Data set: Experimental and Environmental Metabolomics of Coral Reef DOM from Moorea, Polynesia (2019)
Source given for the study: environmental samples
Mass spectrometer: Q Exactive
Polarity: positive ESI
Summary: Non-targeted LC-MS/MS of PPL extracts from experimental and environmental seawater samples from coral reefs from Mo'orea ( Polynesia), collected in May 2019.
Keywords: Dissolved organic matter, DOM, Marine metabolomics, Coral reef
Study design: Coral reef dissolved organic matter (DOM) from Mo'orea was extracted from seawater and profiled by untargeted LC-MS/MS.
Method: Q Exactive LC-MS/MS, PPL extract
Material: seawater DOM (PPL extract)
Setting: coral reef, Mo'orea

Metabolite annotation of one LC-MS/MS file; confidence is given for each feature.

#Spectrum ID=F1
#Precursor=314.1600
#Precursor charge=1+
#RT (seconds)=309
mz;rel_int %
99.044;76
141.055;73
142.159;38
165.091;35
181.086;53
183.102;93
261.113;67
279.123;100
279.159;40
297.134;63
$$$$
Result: Composition C15H24NO6+; not identified further. Confidence 1.00.
Peaks: m/z 297.134 C15H21O6+ loss of NH3; m/z 279.123 C15H19O5+ loss of H2O + NH3; m/z 261.113 C15H17O4+ loss of 2 H2O + NH3; m/z 183.102 C10H15O3+; m/z 181.086 C10H13O3+; m/z 141.055 C7H9O3+; m/z 99.044 C5H7O2+

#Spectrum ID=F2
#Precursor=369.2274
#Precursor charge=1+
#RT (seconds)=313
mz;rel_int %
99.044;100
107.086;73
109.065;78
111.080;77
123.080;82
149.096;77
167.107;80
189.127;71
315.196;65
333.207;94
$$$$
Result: Composition C20H33O6+; not identified further. Confidence 0.97.
Peaks: m/z 333.207 C20H29O4+ loss of 2 H2O; m/z 315.196 C20H27O3+ loss of 3 H2O; m/z 189.127 C13H17O+; m/z 111.080 C7H11O+; m/z 109.065 C7H9O+; m/z 107.086 C8H11+; m/z 99.044 C5H7O2+

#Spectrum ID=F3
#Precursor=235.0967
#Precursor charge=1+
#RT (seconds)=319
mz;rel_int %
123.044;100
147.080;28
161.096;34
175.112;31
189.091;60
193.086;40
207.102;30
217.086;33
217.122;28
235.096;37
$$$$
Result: Composition C13H15O4+; not identified further. Confidence 1.00.
Peaks: m/z 235.096 C13H15O4+ (precursor); m/z 217.086 C13H13O3+ loss of H2O; m/z 207.102 C12H15O3+ loss of CO; m/z 193.086 C11H13O3+ loss of C2H2O; m/z 189.091 C12H13O2+ loss of CH2O2; m/z 161.096 C11H13O+ loss of C2H2O3; m/z 147.080 C10H11O+ loss of C3H4O3; m/z 123.044 C7H7O2+

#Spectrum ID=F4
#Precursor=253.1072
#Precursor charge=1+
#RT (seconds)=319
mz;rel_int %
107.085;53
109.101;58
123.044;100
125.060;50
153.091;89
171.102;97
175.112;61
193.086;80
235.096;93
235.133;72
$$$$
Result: Composition C13H17O5+; not identified further. Confidence 1.00.
Peaks: m/z 235.096 C13H15O4+ loss of H2O; m/z 193.086 C11H13O3+ loss of C2H4O2; m/z 175.112 C12H15O+ loss of CH2O4; m/z 171.102 C9H15O3+ loss of C4H2O2; m/z 123.044 C7H7O2+; m/z 109.101 C8H13+; m/z 107.085 C8H11+

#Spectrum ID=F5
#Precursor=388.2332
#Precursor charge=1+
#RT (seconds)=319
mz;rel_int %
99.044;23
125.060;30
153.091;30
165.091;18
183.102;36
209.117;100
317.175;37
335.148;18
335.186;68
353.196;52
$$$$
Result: Ion C19H34NO7+, likely [M+NH4]+ of C19H30O7; structure open. Confidence 0.99.
Peaks: m/z 353.196 C19H29O6+ loss of H2O + NH3; m/z 335.186 C19H27O5+ loss of 2 H2O + NH3; m/z 317.175 C19H25O4+ loss of H9NO3; m/z 209.117 C12H17O3+; m/z 183.102 C10H15O3+; m/z 99.044 C5H7O2+

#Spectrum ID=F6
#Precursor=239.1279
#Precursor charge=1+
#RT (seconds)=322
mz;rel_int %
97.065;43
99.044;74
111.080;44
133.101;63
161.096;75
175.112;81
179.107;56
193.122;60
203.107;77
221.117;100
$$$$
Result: Level 3: related to the [M+H-H2O]+ ion of artemisinin, CC1CCC2C(C)C(=O)OC3OC4(C)CCC1C32OO4, with -C2H2 (-26.0157 Da). Ion formula C13H19O4+. The formula is firmer than the structure.
Peaks: m/z 221.117 C13H17O3+ loss of H2O; m/z 203.107 C13H15O2+ loss of 2 H2O; m/z 193.122 C12H17O2+ loss of CH2O2; m/z 179.107 C11H15O2+ loss of C2H4O2; m/z 175.112 C12H15O+ loss of CH2O2 + H2O; m/z 161.096 C11H13O+ loss of C2H6O3; m/z 99.044 C5H7O2+; m/z 97.065 C6H9O+

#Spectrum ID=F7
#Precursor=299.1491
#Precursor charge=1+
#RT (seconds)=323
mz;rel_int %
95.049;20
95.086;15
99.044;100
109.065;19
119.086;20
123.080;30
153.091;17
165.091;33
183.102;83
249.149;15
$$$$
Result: Ion C15H23O6+, likely [M+H]+ of C15H22O6; structure open. Confidence 0.93.
Peaks: m/z 183.102 C10H15O3+; m/z 119.086 C9H11+; m/z 109.065 C7H9O+; m/z 99.044 C5H7O2+; m/z 95.086 C7H11+; m/z 95.049 C6H7O+

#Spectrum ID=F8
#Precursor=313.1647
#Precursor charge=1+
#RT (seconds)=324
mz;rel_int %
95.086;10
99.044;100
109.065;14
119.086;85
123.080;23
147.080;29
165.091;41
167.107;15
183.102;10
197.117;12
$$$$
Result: Ion C16H25O6+, likely [M+H]+ of C16H24O6; structure open. Confidence 0.87.
Peaks: m/z 197.117 C11H17O3+; m/z 183.102 C10H15O3+; m/z 147.080 C10H11O+; m/z 119.086 C9H11+; m/z 109.065 C7H9O+; m/z 99.044 C5H7O2+; m/z 95.086 C7H11+

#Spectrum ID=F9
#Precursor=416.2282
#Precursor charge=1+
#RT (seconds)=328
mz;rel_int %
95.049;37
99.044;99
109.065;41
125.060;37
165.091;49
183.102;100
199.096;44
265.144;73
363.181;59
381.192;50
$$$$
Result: Ion C20H34NO8+, likely [M+NH4]+ of C20H30O8; structure open. Confidence 0.97.
Peaks: m/z 363.181 C20H27O6+ loss of 2 H2O + NH3; m/z 265.144 C15H21O4+; m/z 199.096 C10H15O4+; m/z 183.102 C10H15O3+; m/z 109.065 C7H9O+; m/z 99.044 C5H7O2+; m/z 95.049 C6H7O+

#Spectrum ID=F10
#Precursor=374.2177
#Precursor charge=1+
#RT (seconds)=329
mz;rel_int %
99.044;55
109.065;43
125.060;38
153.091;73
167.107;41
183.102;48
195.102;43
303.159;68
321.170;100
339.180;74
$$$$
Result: Composition C18H32NO7+; not identified further. Confidence 1.00.
Peaks: m/z 339.180 C18H27O6+ loss of H2O + NH3; m/z 321.170 C18H25O5+ loss of 2 H2O + NH3; m/z 303.159 C18H23O4+ loss of H9NO3; m/z 195.102 C11H15O3+; m/z 183.102 C10H15O3+; m/z 109.065 C7H9O+; m/z 99.044 C5H7O2+

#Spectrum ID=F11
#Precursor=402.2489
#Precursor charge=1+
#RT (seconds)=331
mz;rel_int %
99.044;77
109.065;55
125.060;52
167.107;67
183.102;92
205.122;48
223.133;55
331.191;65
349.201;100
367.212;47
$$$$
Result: Ion C20H36NO7+, likely [M+NH4]+ of C20H32O7; structure open. Confidence 0.90.
Peaks: m/z 367.212 C20H31O6+ loss of H2O + NH3; m/z 349.201 C20H29O5+ loss of 2 H2O + NH3; m/z 331.191 C20H27O4+ loss of H9NO3; m/z 223.133 C13H19O3+; m/z 205.122 C13H17O2+; m/z 183.102 C10H15O3+; m/z 109.065 C7H9O+; m/z 99.044 C5H7O2+

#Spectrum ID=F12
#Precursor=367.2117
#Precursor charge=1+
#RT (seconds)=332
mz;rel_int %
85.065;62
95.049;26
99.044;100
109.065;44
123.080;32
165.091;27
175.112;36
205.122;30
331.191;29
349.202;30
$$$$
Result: Composition C20H31O6+; not identified further. Confidence 0.97. May be an in-source fragment of F11.
Peaks: m/z 349.202 C20H29O5+ loss of H2O; m/z 331.191 C20H27O4+ loss of 2 H2O; m/z 205.122 C13H17O2+; m/z 175.112 C12H15O+; m/z 109.065 C7H9O+; m/z 99.044 C5H7O2+; m/z 95.049 C6H7O+; m/z 85.065 C5H9O+
